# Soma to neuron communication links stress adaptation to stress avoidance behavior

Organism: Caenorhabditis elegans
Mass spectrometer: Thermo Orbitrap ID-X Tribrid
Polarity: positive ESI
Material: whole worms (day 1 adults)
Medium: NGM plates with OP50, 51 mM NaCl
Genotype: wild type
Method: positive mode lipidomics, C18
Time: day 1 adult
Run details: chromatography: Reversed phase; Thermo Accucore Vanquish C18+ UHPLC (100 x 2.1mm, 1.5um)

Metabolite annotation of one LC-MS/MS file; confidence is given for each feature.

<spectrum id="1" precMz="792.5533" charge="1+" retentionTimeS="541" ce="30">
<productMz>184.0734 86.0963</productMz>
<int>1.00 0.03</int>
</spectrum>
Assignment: Ion formula probably C45H79NO8P+.
Peaks: 184.0734 C5H15NO4P+

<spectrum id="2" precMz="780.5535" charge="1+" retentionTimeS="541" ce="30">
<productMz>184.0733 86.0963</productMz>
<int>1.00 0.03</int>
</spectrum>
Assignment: Likely formula C44H78NO8P ([M+H]+, ion C44H79NO8P+). Likely class: Glycerophospholipids. Confidence 1.00.
Peaks: 184.0733 C5H15NO4P+

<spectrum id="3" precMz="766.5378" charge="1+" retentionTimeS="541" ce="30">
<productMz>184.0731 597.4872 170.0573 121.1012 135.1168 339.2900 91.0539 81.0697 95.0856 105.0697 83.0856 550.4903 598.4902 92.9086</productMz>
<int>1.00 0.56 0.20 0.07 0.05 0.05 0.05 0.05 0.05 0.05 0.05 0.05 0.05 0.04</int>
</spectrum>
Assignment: Ion formula C43H77NO8P+; adduct and structure open. Confidence 1.00.
Peaks: 597.4872 C39H65O4+; 184.0731 C5H15NO4P+; 170.0573 C4H13NO4P+; 135.1168 C10H15+; 121.1012 C9H13+; 105.0697 C8H9+; 95.0856 C7H11+; 91.0539 C7H7+; 83.0856 C6H11+; 81.0697 C6H9+

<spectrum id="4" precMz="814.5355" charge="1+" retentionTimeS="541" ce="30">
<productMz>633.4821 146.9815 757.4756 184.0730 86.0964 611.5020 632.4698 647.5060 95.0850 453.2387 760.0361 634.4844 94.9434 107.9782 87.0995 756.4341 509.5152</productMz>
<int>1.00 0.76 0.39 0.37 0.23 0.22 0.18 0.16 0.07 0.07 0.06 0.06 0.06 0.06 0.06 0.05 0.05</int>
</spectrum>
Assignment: Ion formula probably C45H78NNaO8P+.
Peaks: 757.4756 C42H71NaO8P+ (loss of C3H7N); 633.4821 C33H71NaO7P+; 611.5020 C40H67O4+; 453.2387 C24H38O6P+; 146.9815 C2H5NaO4P+; 95.0850 C7H11+; 86.0964 C5H12N+

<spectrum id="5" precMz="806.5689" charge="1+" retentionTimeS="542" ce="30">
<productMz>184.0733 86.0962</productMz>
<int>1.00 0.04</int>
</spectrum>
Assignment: Lipid PC 38:6 (C46H80NO8P, [M+H]+); chains and positions are not fixed. Confidence 0.96.
Peaks: 184.0733 C5H15NO4P+

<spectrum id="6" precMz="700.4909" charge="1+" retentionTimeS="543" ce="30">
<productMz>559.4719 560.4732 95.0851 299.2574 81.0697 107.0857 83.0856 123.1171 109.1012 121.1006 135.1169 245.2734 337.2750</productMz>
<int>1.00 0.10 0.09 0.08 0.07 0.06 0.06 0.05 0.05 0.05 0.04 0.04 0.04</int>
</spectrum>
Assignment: phosphatidylethanolamine; PE 33:3; C38H70NO8P; [M+H]+.
Peaks: 559.4719 C36H63O4+; 299.2574 C18H35O3+; 123.1171 C9H15+; 121.1006 C9H13+; 109.1012 C8H13+; 107.0857 C8H11+; 95.0851 C7H11+; 83.0856 C6H11+; 81.0697 C6H9+

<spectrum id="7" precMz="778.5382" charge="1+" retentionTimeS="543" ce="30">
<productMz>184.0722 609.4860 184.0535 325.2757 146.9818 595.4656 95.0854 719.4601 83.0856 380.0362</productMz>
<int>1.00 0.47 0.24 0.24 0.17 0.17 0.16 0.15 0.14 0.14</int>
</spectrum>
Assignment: Ion formula probably C44H77NO8P+.
Peaks: 609.4860 C40H65O4+; 325.2757 C23H35N+•; 184.0722 C5H15NO4P+; 95.0854 C7H11+; 83.0856 C6H11+

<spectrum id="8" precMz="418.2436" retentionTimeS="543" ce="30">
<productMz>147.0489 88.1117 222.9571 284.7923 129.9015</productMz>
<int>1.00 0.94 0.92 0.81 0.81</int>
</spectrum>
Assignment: No confident match or formula.

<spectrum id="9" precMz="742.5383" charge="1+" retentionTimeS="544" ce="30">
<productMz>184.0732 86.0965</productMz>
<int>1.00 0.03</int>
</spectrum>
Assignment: Likely formula C41H76NO8P ([M+H]+, ion C41H77NO8P+). Confidence 0.98.
Peaks: 184.0732 C5H15NO4P+

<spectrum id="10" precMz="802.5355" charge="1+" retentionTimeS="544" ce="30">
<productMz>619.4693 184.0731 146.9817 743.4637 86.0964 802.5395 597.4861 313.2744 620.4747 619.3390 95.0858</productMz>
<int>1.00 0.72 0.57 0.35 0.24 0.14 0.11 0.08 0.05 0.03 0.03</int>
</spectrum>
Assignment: Likely formula C44H78NO8P ([M+Na]+, ion C44H78NNaO8P+). Confidence 0.95.
Peaks: 802.5395 C44H78NNaO8P+ (precursor); 597.4861 C39H65O4+; 146.9817 C2H5NaO4P+; 86.0964 C5H12N+

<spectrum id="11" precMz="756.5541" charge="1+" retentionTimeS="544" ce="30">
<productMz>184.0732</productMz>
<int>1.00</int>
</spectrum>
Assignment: Likely formula C42H78NO8P ([M+H]+, ion C42H79NO8P+). Confidence 0.95.
Peaks: 184.0732 C5H15NO4P+

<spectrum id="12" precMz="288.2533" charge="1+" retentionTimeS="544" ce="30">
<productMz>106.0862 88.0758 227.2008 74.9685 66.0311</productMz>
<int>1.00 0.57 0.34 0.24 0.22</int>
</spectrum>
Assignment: [M+H]+ of C16H33NO3: Lauryl diethanolamide, CCCCCCCCCCCC(=O)N(CCO)CCO, or an isomer much like it. Confidence 0.97.
Possible structures for C16H33NO3 [M+H]+ (probability): Lauryl diethanolamide, CCCCCCCCCCCC(=O)N(CCO)CCO 0.16; something else 0.84
Peaks: 227.2008 C14H27O2+ (loss of C2H7NO); 106.0862 C4H12NO2+; 88.0758 C4H10NO+

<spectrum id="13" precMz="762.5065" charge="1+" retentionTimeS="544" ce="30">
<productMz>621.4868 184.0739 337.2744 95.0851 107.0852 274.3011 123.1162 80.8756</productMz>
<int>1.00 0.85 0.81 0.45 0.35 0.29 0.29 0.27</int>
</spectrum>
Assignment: Ion formula C43H73NO8P+; adduct and structure open. Likely class: Glycerophospholipids. Confidence 0.99.
Peaks: 621.4868 C41H65O4+; 184.0739 C5H15NO4P+; 123.1162 C9H15+; 107.0852 C8H11+; 95.0851 C7H11+

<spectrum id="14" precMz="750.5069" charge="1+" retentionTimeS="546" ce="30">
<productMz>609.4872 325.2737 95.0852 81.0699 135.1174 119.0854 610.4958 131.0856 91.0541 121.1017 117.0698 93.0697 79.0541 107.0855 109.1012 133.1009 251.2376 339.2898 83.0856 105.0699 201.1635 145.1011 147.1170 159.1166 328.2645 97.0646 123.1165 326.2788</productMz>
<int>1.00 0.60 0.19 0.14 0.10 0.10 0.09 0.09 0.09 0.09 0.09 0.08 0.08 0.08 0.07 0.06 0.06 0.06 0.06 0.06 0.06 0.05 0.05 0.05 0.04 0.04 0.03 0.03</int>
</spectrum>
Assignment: [M+H]+ of PE 37:6, C42H72NO8P (rule-based lipid annotation).
Peaks: 610.4958 C36H69NO4P+; 609.4872 C40H65O4+; 325.2737 C20H37O3+; 201.1635 C15H21+; 159.1166 C12H15+; 147.1170 C11H15+; 145.1011 C11H13+; 135.1174 C10H15+; 133.1009 C10H13+; 131.0856 C10H11+; 121.1017 C9H13+; 119.0854 C9H11+; 117.0698 C9H9+; 109.1012 C8H13+; 107.0855 C8H11+; 105.0699 C8H9+; 95.0852 C7H11+; 93.0697 C7H9+; 91.0541 C7H7+; 83.0856 C6H11+; 81.0699 C6H9+; 79.0541 C6H7+

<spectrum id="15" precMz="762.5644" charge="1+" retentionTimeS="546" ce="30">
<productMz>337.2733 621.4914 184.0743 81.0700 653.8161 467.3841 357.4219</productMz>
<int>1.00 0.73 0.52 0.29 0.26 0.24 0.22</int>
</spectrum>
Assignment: Unknown.

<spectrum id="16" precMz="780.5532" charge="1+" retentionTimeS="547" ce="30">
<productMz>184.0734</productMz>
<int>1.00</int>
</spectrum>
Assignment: Likely formula C44H78NO8P ([M+H]+, ion C44H79NO8P+). Likely class: Glycerophospholipids. Confidence 1.00.
Peaks: 184.0734 C5H15NO4P+

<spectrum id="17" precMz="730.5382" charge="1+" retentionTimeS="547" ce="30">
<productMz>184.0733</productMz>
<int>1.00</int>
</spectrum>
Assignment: Ion formula C40H77NO8P+; adduct and structure open. Confidence 1.00.
Peaks: 184.0733 C5H15NO4P+

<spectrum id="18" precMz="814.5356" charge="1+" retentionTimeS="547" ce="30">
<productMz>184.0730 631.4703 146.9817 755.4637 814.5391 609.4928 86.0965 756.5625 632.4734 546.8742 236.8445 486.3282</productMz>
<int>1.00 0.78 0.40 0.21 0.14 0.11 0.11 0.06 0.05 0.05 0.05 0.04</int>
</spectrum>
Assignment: Ion formula C45H78NNaO8P+; adduct and structure open. Likely class: Glycerophospholipids. Confidence 0.99.
Peaks: 814.5391 C45H78NNaO8P+ (precursor); 146.9817 C2H5NaO4P+; 86.0965 C5H12N+
